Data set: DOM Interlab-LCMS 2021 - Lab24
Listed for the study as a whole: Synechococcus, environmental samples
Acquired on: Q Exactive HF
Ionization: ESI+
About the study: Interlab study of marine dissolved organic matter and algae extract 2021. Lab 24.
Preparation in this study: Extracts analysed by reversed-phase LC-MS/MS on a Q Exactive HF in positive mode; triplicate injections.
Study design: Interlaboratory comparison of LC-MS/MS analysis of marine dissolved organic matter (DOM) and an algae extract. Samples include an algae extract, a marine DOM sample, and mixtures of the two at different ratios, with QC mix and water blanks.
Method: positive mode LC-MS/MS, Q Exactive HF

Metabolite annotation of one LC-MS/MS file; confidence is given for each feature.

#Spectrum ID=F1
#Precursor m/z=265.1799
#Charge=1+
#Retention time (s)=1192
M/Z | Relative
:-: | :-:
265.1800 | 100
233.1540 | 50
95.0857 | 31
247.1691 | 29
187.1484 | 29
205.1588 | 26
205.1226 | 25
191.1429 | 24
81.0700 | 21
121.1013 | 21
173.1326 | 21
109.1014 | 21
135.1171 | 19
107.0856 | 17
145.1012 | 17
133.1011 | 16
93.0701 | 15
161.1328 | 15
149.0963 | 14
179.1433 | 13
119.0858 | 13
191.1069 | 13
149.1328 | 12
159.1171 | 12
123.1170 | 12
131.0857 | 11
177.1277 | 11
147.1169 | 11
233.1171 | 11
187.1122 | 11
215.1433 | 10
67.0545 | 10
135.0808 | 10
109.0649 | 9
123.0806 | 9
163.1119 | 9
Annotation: Composition C16H25O3+; not identified further. Estimated probability 1.00.
Assigned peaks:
- 265.1800 C16H25O3+ (precursor)
- 247.1691 C16H23O2+ loss of H2O
- 233.1540 C15H21O2+ loss of CH4O
- 215.1433 C15H19O+ loss of CH6O2
- 205.1588 C14H21O+ loss of C2H4O2
- 205.1226 C13H17O2+ loss of C3H8O
- 191.1429 C13H19O+ loss of C3H6O2
- 191.1069 C12H15O2+ loss of C4H10O
- 187.1484 C14H19+ loss of C2H6O3
- 187.1122 C13H15O+ loss of C3H10O2
- 179.1433 C12H19O+ loss of C4H6O2
- 177.1277 C12H17O+ loss of C4H8O2
- 173.1326 C13H17+ loss of C3H8O3
- 163.1119 C11H15O+
- 161.1328 C12H17+
- 159.1171 C12H15+
- 149.1328 C11H17+
- 149.0963 C10H13O+
- 147.1169 C11H15+
- 145.1012 C11H13+
- 135.1171 C10H15+
- 135.0808 C9H11O+
- 133.1011 C10H13+
- 131.0857 C10H11+
- 123.1170 C9H15+
- 123.0806 C8H11O+
- 121.1013 C9H13+
- 119.0858 C9H11+
- 109.1014 C8H13+
- 109.0649 C7H9O+
- 107.0856 C8H11+
- 95.0857 C7H11+
- 93.0701 C7H9+
- 81.0700 C6H9+
- 67.0545 C5H7+

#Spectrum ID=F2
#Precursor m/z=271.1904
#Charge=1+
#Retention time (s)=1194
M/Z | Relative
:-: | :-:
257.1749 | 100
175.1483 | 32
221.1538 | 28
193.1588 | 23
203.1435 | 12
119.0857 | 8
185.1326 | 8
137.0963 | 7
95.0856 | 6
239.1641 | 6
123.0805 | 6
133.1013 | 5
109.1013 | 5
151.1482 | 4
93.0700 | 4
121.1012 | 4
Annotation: Composition C15H27O4+; not identified further. Estimated probability 1.00.
Assigned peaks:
- 257.1749 C14H25O4+ loss of CH2
- 239.1641 C14H23O3+ loss of CH4O
- 221.1538 C14H21O2+ loss of CH6O2
- 203.1435 C14H19O+ loss of CH8O3
- 193.1588 C13H21O+ loss of C2H6O3
- 185.1326 C14H17+ loss of CH10O4
- 175.1483 C13H19+ loss of C2H8O4
- 151.1482 C11H19+
- 137.0963 C9H13O+
- 133.1013 C10H13+
- 123.0805 C8H11O+
- 121.1012 C9H13+
- 119.0857 C9H11+
- 109.1013 C8H13+
- 95.0856 C7H11+
- 93.0700 C7H9+

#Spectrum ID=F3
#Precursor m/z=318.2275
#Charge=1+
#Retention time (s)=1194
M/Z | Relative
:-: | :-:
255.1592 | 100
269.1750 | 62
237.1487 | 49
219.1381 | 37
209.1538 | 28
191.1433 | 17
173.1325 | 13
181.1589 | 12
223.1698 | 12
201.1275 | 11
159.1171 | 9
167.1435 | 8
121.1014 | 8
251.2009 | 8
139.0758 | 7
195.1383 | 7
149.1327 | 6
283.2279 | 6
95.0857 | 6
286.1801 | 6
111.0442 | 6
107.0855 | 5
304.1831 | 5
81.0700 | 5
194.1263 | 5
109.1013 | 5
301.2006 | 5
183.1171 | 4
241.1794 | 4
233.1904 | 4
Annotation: Composition C16H32NO5+; not identified further. Estimated probability 1.00.
Assigned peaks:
- 301.2006 C16H29O5+ loss of NH3
- 269.1750 C15H25O4+ loss of CH7NO
- 255.1592 C14H23O4+ loss of C2H9NO
- 241.1794 C14H25O3+ loss of C2H7NO2
- 237.1487 C14H21O3+ loss of C2H11NO2
- 223.1698 C14H23O2+ loss of C2H9NO3
- 219.1381 C14H19O2+ loss of C2H13NO3
- 209.1538 C13H21O2+
- 201.1275 C14H17O+
- 191.1433 C13H19O+
- 181.1589 C12H21O+
- 173.1325 C13H17+
- 167.1435 C11H19O+
- 159.1171 C12H15+
- 149.1327 C11H17+
- 139.0758 C8H11O2+
- 121.1014 C9H13+
- 111.0442 C6H7O2+
- 109.1013 C8H13+
- 107.0855 C8H11+
- 95.0857 C7H11+
- 81.0700 C6H9+

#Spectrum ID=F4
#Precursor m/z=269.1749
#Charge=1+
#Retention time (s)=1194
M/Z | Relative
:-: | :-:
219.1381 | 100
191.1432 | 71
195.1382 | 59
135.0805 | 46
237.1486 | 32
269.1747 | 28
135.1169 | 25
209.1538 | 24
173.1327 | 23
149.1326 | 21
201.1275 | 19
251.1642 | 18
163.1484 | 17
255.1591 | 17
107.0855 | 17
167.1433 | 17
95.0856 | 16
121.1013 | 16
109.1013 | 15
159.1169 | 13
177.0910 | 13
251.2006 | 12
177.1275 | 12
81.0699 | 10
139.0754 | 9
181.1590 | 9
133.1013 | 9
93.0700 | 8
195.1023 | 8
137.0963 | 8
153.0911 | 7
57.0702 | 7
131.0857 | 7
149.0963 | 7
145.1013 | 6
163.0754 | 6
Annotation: Composition C15H25O4+; not identified further. Estimated probability 1.00.
Assigned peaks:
- 269.1747 C15H25O4+ (precursor)
- 255.1591 C14H23O4+ loss of CH2
- 251.1642 C15H23O3+ loss of H2O
- 237.1486 C14H21O3+ loss of CH4O
- 219.1381 C14H19O2+ loss of CH6O2
- 209.1538 C13H21O2+ loss of C2H4O2
- 201.1275 C14H17O+ loss of CH8O3
- 195.1382 C12H19O2+ loss of C3H6O2
- 195.1023 C11H15O3+ loss of C4H10O
- 191.1432 C13H19O+ loss of C2H6O3
- 181.1590 C12H21O+ loss of C3H4O3
- 177.1275 C12H17O+ loss of C3H8O3
- 173.1327 C13H17+ loss of C2H8O4
- 167.1433 C11H19O+
- 163.1484 C12H19+
- 159.1169 C12H15+
- 153.0911 C9H13O2+
- 149.1326 C11H17+
- 149.0963 C10H13O+
- 145.1013 C11H13+
- 139.0754 C8H11O2+
- 137.0963 C9H13O+
- 135.1169 C10H15+
- 135.0805 C9H11O+
- 133.1013 C10H13+
- 131.0857 C10H11+
- 121.1013 C9H13+
- 109.1013 C8H13+
- 107.0855 C8H11+
- 95.0856 C7H11+
- 93.0700 C7H9+
- 81.0699 C6H9+
- 57.0702 C4H9+

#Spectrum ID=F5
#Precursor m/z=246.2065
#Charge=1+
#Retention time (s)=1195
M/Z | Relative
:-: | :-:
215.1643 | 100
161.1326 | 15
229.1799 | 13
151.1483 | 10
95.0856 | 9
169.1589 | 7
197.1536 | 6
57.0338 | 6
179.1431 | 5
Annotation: Composition C13H28NO3+; not identified further. Estimated probability 1.00.
Assigned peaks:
- 229.1799 C13H25O3+ loss of NH3
- 215.1643 C12H23O3+ loss of CH5N
- 197.1536 C12H21O2+ loss of CH7NO
- 179.1431 C12H19O+ loss of CH9NO2
- 169.1589 C11H21O+ loss of C2H7NO2
- 161.1326 C12H17+ loss of CH11NO3
- 151.1483 C11H19+ loss of C2H9NO3
- 95.0856 C7H11+
- 57.0338 C3H5O+

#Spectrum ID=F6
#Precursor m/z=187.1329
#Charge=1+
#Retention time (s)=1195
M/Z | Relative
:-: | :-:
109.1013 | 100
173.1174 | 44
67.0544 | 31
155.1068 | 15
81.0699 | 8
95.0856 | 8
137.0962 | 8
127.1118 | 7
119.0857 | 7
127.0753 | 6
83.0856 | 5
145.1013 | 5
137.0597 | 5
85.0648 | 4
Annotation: Ion C10H19O3+, likely [M+H]+ of C10H18O3; structure open. Estimated probability 0.97.
Possible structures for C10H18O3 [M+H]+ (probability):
- Methyl 9-oxononanoate, COC(=O)CCCCCCCC=O (17%)
- not listed (83%)
Assigned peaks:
- 173.1174 C9H17O3+ loss of CH2
- 155.1068 C9H15O2+ loss of CH4O
- 137.0962 C9H13O+ loss of CH6O2
- 127.1118 C8H15O+ loss of C2H4O2
- 127.0753 C7H11O2+ loss of C3H8O
- 119.0857 C9H11+ loss of CH8O3
- 109.1013 C8H13+ loss of C2H6O3
- 95.0856 C7H11+ loss of C3H8O3
- 85.0648 C5H9O+
- 83.0856 C6H11+
- 81.0699 C6H9+
- 67.0544 C5H7+

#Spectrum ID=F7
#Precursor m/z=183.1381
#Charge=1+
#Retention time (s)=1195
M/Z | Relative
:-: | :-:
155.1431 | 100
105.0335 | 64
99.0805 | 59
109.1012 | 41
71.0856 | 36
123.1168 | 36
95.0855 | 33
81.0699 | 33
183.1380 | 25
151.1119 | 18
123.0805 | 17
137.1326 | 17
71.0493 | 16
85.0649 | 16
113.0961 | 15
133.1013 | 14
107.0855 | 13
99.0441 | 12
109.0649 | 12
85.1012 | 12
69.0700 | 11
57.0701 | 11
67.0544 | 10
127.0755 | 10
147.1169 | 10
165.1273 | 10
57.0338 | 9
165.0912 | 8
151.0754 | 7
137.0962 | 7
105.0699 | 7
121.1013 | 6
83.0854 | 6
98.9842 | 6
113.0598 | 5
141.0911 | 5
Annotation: Composition C11H19O2+; not identified further. Possibly formed in the source. Estimated probability 1.00.
Assigned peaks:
- 183.1380 C11H19O2+ (precursor)
- 165.1273 C11H17O+ loss of H2O
- 155.1431 C10H19O+ loss of CO
- 151.1119 C10H15O+ loss of CH4O
- 147.1169 C11H15+ loss of 2 H2O
- 141.0911 C8H13O2+ loss of C3H6
- 137.1326 C10H17+ loss of CH2O2
- 137.0962 C9H13O+ loss of C2H6O
- 133.1013 C10H13+ loss of CH6O2
- 127.0755 C7H11O2+ loss of C4H8
- 123.1168 C9H15+ loss of C2H4O2
- 123.0805 C8H11O+ loss of C3H8O
- 121.1013 C9H13+ loss of C2H6O2
- 113.0961 C7H13O+ loss of C4H6O
- 113.0598 C6H9O2+ loss of C5H10
- 109.1012 C8H13+ loss of C3H6O2
- 109.0649 C7H9O+ loss of C4H10O
- 107.0855 C8H11+ loss of C3H8O2
- 105.0699 C8H9+ loss of C3H10O2
- 99.0805 C6H11O+ loss of C5H8O
- 99.0441 C5H7O2+ loss of C6H12
- 95.0855 C7H11+ loss of C4H8O2
- 85.1012 C6H13+ loss of C5H6O2
- 85.0649 C5H9O+ loss of C6H10O
- 83.0854 C6H11+
- 81.0699 C6H9+
- 71.0856 C5H11+
- 71.0493 C4H7O+
- 69.0700 C5H9+
- 67.0544 C5H7+
- 57.0701 C4H9+
- 57.0338 C3H5O+

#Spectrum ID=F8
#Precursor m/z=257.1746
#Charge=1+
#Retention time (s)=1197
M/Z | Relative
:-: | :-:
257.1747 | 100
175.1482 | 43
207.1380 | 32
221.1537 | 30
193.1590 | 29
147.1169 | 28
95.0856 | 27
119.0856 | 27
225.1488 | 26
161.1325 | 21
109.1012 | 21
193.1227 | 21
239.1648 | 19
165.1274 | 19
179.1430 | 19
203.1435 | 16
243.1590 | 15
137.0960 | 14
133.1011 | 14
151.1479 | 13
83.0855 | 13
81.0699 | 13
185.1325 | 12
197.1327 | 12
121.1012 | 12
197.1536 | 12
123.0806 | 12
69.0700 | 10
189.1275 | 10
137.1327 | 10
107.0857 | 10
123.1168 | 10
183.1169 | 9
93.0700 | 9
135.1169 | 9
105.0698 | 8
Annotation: Composition C14H25O4+; not identified further. Estimated probability 1.00.
Assigned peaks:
- 257.1747 C14H25O4+ (precursor)
- 243.1590 C13H23O4+ loss of CH2
- 239.1648 C14H23O3+ loss of H2O
- 225.1488 C13H21O3+ loss of CH4O
- 221.1537 C14H21O2+ loss of 2 H2O
- 207.1380 C13H19O2+ loss of CH6O2
- 203.1435 C14H19O+ loss of 3 H2O
- 197.1536 C12H21O2+ loss of C2H4O2
- 193.1590 C13H21O+ loss of CH2O2 + H2O
- 193.1227 C12H17O2+ loss of C2H8O2
- 189.1275 C13H17O+ loss of CH8O3
- 185.1325 C14H17+ loss of H8O4
- 179.1430 C12H19O+ loss of C2H6O3
- 175.1482 C13H19+ loss of CH6O4
- 165.1274 C11H17O+ loss of C3H8O3
- 161.1325 C12H17+ loss of C2H8O4
- 151.1479 C11H19+
- 147.1169 C11H15+
- 137.1327 C10H17+
- 137.0960 C9H13O+
- 135.1169 C10H15+
- 133.1011 C10H13+
- 123.1168 C9H15+
- 123.0806 C8H11O+
- 121.1012 C9H13+
- 119.0856 C9H11+
- 109.1012 C8H13+
- 107.0857 C8H11+
- 105.0698 C8H9+
- 95.0856 C7H11+
- 93.0700 C7H9+
- 83.0855 C6H11+
- 81.0699 C6H9+
- 69.0700 C5H9+

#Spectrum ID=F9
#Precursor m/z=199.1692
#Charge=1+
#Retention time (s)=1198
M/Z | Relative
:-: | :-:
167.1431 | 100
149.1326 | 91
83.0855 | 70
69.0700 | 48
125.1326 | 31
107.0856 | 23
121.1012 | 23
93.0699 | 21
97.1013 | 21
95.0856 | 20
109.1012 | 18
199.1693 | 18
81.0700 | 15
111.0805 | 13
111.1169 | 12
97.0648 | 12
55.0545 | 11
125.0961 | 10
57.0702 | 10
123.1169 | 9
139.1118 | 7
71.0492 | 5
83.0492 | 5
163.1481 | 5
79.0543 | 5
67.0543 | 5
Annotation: Composition C12H23O2+; not identified further. Estimated probability 1.00.
Assigned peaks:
- 199.1693 C12H23O2+ (precursor)
- 167.1431 C11H19O+ loss of CH4O
- 163.1481 C12H19+ loss of 2 H2O
- 149.1326 C11H17+ loss of CH6O2
- 139.1118 C9H15O+ loss of C3H8O
- 125.1326 C9H17+ loss of C3H6O2
- 125.0961 C8H13O+ loss of C4H10O
- 123.1169 C9H15+ loss of C3H8O2
- 121.1012 C9H13+ loss of C3H10O2
- 111.1169 C8H15+ loss of C4H8O2
- 111.0805 C7H11O+ loss of C5H12O
- 109.1012 C8H13+ loss of C4H10O2
- 107.0856 C8H11+ loss of C4H12O2
- 97.1013 C7H13+
- 97.0648 C6H9O+
- 95.0856 C7H11+
- 93.0699 C7H9+
- 83.0855 C6H11+
- 83.0492 C5H7O+
- 81.0700 C6H9+
- 79.0543 C6H7+
- 71.0492 C4H7O+
- 69.0700 C5H9+
- 67.0543 C5H7+
- 57.0702 C4H9+
- 55.0545 C4H7+

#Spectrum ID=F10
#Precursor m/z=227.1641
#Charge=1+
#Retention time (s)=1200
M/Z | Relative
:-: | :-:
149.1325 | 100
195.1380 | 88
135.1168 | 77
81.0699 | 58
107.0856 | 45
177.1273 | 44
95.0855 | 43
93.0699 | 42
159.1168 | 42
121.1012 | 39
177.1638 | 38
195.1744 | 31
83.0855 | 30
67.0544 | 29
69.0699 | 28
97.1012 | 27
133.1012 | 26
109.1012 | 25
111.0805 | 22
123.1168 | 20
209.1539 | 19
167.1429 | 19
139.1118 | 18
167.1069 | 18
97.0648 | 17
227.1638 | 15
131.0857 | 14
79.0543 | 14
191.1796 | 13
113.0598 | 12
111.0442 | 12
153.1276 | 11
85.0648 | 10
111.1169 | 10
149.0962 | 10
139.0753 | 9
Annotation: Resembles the [M+H]+ spectrum of Methyl jasmonate (CCC=CCC1C(=O)CCC1CC(=O)OC, m/z 225.1485); the precursor differs by +H2. Formula C13H22O3, [M+H]+. Treat the relationship as a lead only.
Assigned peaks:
- 227.1638 C13H23O3+ (precursor)
- 209.1539 C13H21O2+ loss of H2O
- 195.1380 C12H19O2+ loss of CH4O
- 177.1273 C12H17O+ loss of CH6O2
- 167.1429 C11H19O+ loss of C2H4O2
- 167.1069 C10H15O2+ loss of C3H8O
- 153.1276 C10H17O+ loss of C3H6O2
- 149.1325 C11H17+ loss of C2H6O3
- 149.0962 C10H13O+ loss of C3H10O2
- 139.0753 C8H11O2+ loss of C5H12O
- 135.1168 C10H15+ loss of C3H8O3
- 133.1012 C10H13+ loss of C3H10O3
- 131.0857 C10H11+ loss of C3H12O3
- 123.1168 C9H15+
- 121.1012 C9H13+
- 111.1169 C8H15+
- 111.0805 C7H11O+
- 109.1012 C8H13+
- 107.0856 C8H11+
- 97.1012 C7H13+
- 97.0648 C6H9O+
- 95.0855 C7H11+
- 93.0699 C7H9+
- 85.0648 C5H9O+
- 83.0855 C6H11+
- 81.0699 C6H9+
- 79.0543 C6H7+
- 69.0699 C5H9+
- 67.0544 C5H7+

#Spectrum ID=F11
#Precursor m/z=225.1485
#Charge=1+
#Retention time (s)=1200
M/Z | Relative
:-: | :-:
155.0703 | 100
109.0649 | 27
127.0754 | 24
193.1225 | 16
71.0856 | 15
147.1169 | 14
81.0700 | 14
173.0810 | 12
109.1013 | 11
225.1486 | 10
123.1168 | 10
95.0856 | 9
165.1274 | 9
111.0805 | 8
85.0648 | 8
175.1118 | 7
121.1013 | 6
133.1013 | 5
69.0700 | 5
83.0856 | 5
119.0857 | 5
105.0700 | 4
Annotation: Composition C13H21O3+; not identified further. Estimated probability 1.00. Co-elutes with F8, which gives this ion as a fragment: possibly formed in the source.
Assigned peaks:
- 225.1486 C13H21O3+ (precursor)
- 193.1225 C12H17O2+ loss of CH4O
- 175.1118 C12H15O+ loss of CH6O2
- 165.1274 C11H17O+ loss of C2H4O2
- 155.0703 C8H11O3+ loss of C5H10
- 147.1169 C11H15+ loss of C2H6O3
- 133.1013 C10H13+ loss of C3H8O3
- 127.0754 C7H11O2+ loss of C6H10O
- 123.1168 C9H15+
- 121.1013 C9H13+
- 119.0857 C9H11+
- 111.0805 C7H11O+
- 109.1013 C8H13+
- 109.0649 C7H9O+
- 105.0700 C8H9+
- 95.0856 C7H11+
- 85.0648 C5H9O+
- 83.0856 C6H11+
- 81.0700 C6H9+
- 71.0856 C5H11+
- 69.0700 C5H9+

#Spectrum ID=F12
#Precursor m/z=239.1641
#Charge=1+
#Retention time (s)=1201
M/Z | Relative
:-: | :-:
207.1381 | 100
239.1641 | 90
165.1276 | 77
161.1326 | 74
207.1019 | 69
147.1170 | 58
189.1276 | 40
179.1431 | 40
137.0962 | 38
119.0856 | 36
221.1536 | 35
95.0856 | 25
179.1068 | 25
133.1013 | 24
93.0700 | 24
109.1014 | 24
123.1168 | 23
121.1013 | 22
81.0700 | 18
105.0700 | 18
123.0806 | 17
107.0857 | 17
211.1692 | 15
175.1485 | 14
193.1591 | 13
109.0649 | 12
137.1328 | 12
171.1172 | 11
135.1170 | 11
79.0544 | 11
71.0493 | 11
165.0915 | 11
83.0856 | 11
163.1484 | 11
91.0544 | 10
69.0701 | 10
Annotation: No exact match. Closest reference: Methyl jasmonate, CCC=CCC1C(=O)CCC1CC(=O)OC ([M+H]+ 225.1485), shifted by +14.0157 (+CH2). Likely C14H22O3, observed as [M+H]+. Suggests one more CH2 (methylated form or homolog). Treat the relationship as a lead only. Possibly an in-source product of F8.
Assigned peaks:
- 239.1641 C14H23O3+ (precursor)
- 221.1536 C14H21O2+ loss of H2O
- 207.1381 C13H19O2+ loss of CH4O
- 189.1276 C13H17O+ loss of CH6O2
- 179.1431 C12H19O+ loss of C2H4O2
- 179.1068 C11H15O2+ loss of C3H8O
- 175.1485 C13H19+ loss of CH2O2 + H2O
- 165.1276 C11H17O+ loss of C3H6O2
- 165.0915 C10H13O2+ loss of C4H10O
- 163.1484 C12H19+ loss of C2H4O3
- 161.1326 C12H17+ loss of C2H6O3
- 147.1170 C11H15+ loss of C3H8O3
- 137.1328 C10H17+
- 137.0962 C9H13O+
- 135.1170 C10H15+
- 133.1013 C10H13+
- 123.1168 C9H15+
- 123.0806 C8H11O+
- 121.1013 C9H13+
- 119.0856 C9H11+
- 109.1014 C8H13+
- 109.0649 C7H9O+
- 107.0857 C8H11+
- 105.0700 C8H9+
- 95.0856 C7H11+
- 93.0700 C7H9+
- 91.0544 C7H7+
- 83.0856 C6H11+
- 81.0700 C6H9+
- 79.0544 C6H7+
- 71.0493 C4H7O+
- 69.0701 C5H9+

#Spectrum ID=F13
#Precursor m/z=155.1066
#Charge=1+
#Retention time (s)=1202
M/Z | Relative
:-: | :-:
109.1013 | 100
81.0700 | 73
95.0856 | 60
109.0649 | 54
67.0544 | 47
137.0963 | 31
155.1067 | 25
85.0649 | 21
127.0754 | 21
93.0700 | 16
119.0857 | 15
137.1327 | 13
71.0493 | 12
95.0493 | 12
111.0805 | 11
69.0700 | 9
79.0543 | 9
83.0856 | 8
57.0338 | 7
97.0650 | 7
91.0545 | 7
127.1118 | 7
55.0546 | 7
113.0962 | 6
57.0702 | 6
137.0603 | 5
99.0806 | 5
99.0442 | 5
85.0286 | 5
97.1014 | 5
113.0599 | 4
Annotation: Composition C9H15O2+; not identified further. Estimated probability 1.00.
Assigned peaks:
- 155.1067 C9H15O2+ (precursor)
- 137.0963 C9H13O+ loss of H2O
- 127.1118 C8H15O+ loss of CO
- 127.0754 C7H11O2+ loss of C2H4
- 119.0857 C9H11+ loss of 2 H2O
- 113.0962 C7H13O+ loss of C2H2O
- 113.0599 C6H9O2+ loss of C3H6
- 111.0805 C7H11O+ loss of C2H4O
- 109.1013 C8H13+ loss of CH2O2
- 109.0649 C7H9O+ loss of C2H6O
- 99.0806 C6H11O+ loss of C3H4O
- 99.0442 C5H7O2+ loss of C4H8
- 97.1014 C7H13+ loss of C2H2O2
- 97.0650 C6H9O+ loss of C3H6O
- 95.0856 C7H11+ loss of C2H4O2
- 95.0493 C6H7O+ loss of C3H8O
- 93.0700 C7H9+ loss of C2H6O2
- 91.0545 C7H7+ loss of C2H8O2
- 85.0649 C5H9O+ loss of C4H6O
- 85.0286 C4H5O2+ loss of C5H10
- 83.0856 C6H11+ loss of C3H4O2
- 81.0700 C6H9+ loss of C3H6O2
- 79.0543 C6H7+ loss of C3H8O2
- 71.0493 C4H7O+ loss of C5H8O
- 69.0700 C5H9+ loss of C4H6O2
- 67.0544 C5H7+ loss of C4H8O2
- 57.0702 C4H9+ loss of C5H6O2
- 57.0338 C3H5O+ loss of C6H10O
- 55.0546 C4H7+

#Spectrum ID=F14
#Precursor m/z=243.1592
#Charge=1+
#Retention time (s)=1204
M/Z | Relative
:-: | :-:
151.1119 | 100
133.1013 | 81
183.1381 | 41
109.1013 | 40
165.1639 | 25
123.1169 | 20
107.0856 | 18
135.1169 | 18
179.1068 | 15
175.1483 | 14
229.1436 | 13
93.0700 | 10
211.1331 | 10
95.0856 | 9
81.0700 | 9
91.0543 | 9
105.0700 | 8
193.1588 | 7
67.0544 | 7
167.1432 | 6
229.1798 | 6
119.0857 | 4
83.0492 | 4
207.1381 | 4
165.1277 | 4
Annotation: Composition C13H23O4+; not identified further. Estimated probability 1.00.
Assigned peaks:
- 229.1436 C12H21O4+ loss of CH2
- 211.1331 C12H19O3+ loss of CH4O
- 207.1381 C13H19O2+ loss of 2 H2O
- 183.1381 C11H19O2+ loss of C2H4O2
- 179.1068 C11H15O2+ loss of C2H8O2
- 167.1432 C11H19O+ loss of C2H4O3
- 165.1639 C12H21+ loss of CH2O4
- 165.1277 C11H17O+ loss of C2H6O3
- 151.1119 C10H15O+ loss of C3H8O3
- 135.1169 C10H15+
- 133.1013 C10H13+
- 123.1169 C9H15+
- 119.0857 C9H11+
- 109.1013 C8H13+
- 107.0856 C8H11+
- 105.0700 C8H9+
- 95.0856 C7H11+
- 93.0700 C7H9+
- 91.0543 C7H7+
- 83.0492 C5H7O+
- 81.0700 C6H9+
- 67.0544 C5H7+

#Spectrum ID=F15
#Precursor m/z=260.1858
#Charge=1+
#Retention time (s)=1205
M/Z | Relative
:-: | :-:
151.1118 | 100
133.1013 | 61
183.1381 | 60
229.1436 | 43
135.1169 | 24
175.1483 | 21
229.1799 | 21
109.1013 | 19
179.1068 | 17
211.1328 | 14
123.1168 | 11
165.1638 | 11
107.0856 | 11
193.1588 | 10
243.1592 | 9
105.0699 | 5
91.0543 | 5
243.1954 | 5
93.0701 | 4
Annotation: Composition C13H26NO4+; not identified further. Estimated probability 1.00.
Assigned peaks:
- 243.1592 C13H23O4+ loss of NH3
- 229.1436 C12H21O4+ loss of CH5N
- 211.1328 C12H19O3+ loss of CH7NO
- 183.1381 C11H19O2+ loss of C2H7NO2
- 179.1068 C11H15O2+ loss of C2H11NO2
- 165.1638 C12H21+ loss of CH5NO4
- 151.1118 C10H15O+
- 135.1169 C10H15+
- 133.1013 C10H13+
- 123.1168 C9H15+
- 109.1013 C8H13+
- 107.0856 C8H11+
- 105.0699 C8H9+
- 93.0701 C7H9+
- 91.0543 C7H7+

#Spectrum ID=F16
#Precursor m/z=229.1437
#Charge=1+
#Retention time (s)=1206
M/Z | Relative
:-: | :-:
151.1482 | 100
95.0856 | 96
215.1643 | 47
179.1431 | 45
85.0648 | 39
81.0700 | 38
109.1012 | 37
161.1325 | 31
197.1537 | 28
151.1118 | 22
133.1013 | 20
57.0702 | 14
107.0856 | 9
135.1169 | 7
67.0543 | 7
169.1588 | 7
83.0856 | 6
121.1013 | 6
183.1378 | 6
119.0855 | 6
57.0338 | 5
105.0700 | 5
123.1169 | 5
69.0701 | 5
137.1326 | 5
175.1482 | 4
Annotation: Composition C12H21O4+; not identified further. Estimated probability 0.96. May be an in-source fragment of F15.
Assigned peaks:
- 183.1378 C11H19O2+ loss of CH2O2
- 151.1482 C11H19+ loss of CH2O4
- 151.1118 C10H15O+ loss of C2H6O3
- 137.1326 C10H17+ loss of C2H4O4
- 135.1169 C10H15+ loss of C2H6O4
- 133.1013 C10H13+ loss of C2H8O4
- 123.1169 C9H15+
- 121.1013 C9H13+
- 119.0855 C9H11+
- 109.1012 C8H13+
- 107.0856 C8H11+
- 105.0700 C8H9+
- 95.0856 C7H11+
- 85.0648 C5H9O+
- 83.0856 C6H11+
- 81.0700 C6H9+
- 69.0701 C5H9+
- 67.0543 C5H7+
- 57.0702 C4H9+
- 57.0338 C3H5O+

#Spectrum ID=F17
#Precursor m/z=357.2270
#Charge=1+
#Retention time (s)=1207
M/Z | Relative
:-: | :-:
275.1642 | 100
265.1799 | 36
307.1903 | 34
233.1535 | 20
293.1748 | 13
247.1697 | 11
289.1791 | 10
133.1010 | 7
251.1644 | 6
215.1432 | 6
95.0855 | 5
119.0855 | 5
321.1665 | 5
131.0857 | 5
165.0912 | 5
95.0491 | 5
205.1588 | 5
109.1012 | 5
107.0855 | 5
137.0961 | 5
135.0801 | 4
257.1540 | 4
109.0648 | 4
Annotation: Ion C19H33O6+, likely [M+H]+ of C19H32O6; structure open. Estimated probability 0.96.
Assigned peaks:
- 307.1903 C18H27O4+ loss of CH6O2
- 293.1748 C17H25O4+ loss of C2H8O2
- 289.1791 C18H25O3+ loss of CH8O3
- 275.1642 C17H23O3+ loss of C2H10O3
- 265.1799 C16H25O3+ loss of C3H8O3
- 257.1540 C17H21O2+
- 251.1644 C15H23O3+
- 247.1697 C16H23O2+
- 205.1588 C14H21O+
- 165.0912 C10H13O2+
- 137.0961 C9H13O+
- 135.0801 C9H11O+
- 133.1010 C10H13+
- 131.0857 C10H11+
- 119.0855 C9H11+
- 109.1012 C8H13+
- 109.0648 C7H9O+
- 107.0855 C8H11+
- 95.0855 C7H11+
- 95.0491 C6H7O+

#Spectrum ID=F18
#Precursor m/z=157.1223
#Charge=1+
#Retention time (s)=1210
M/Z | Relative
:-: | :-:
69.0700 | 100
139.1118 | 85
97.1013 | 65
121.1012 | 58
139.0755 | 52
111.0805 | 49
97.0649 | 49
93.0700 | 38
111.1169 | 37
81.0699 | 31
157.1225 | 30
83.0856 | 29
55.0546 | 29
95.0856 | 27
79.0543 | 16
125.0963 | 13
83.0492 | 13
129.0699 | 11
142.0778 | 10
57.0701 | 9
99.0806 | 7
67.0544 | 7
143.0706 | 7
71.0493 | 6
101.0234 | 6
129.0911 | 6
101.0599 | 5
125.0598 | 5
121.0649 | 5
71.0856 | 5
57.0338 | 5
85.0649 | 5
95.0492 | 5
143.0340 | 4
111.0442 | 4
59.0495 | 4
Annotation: Ion C9H17O2+, likely [M+H]+ of C9H16O2; structure open. Class: Lactones. Estimated probability 0.94.
Possible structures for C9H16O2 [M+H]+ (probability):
- Hept-trans-2-en-1-yl acetate, CCCCC=CCOC(C)=O (3%)
- hex-2-en-1-yl propanoate, CCCC=CCOC(=O)CC (3%)
- Delta-nonalactone, CCCCC1CCCC(=O)O1 (3%)
- Allyl hexanoate, C=CCOC(=O)CCCCC (3%)
- not listed (88%)
Assigned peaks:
- 157.1225 C9H17O2+ (precursor)
- 139.1118 C9H15O+ loss of H2O
- 129.0911 C7H13O2+ loss of C2H4
- 125.0963 C8H13O+ loss of CH4O
- 121.1012 C9H13+ loss of 2 H2O
- 111.1169 C8H15+ loss of CH2O2
- 111.0805 C7H11O+ loss of C2H6O
- 101.0599 C5H9O2+ loss of C4H8
- 99.0806 C6H11O+ loss of C3H6O
- 97.1013 C7H13+ loss of C2H4O2
- 97.0649 C6H9O+ loss of C3H8O
- 95.0856 C7H11+ loss of C2H6O2
- 95.0492 C6H7O+ loss of C3H10O
- 93.0700 C7H9+ loss of C2H8O2
- 85.0649 C5H9O+ loss of C4H8O
- 83.0856 C6H11+ loss of C3H6O2
- 83.0492 C5H7O+ loss of C4H10O
- 81.0699 C6H9+ loss of C3H8O2
- 79.0543 C6H7+ loss of C3H10O2
- 71.0856 C5H11+ loss of C4H6O2
- 71.0493 C4H7O+ loss of C5H10O
- 69.0700 C5H9+ loss of C4H8O2
- 67.0544 C5H7+ loss of C4H10O2
- 59.0495 C3H7O+ loss of C6H10O
- 57.0701 C4H9+
- 57.0338 C3H5O+
- 55.0546 C4H7+
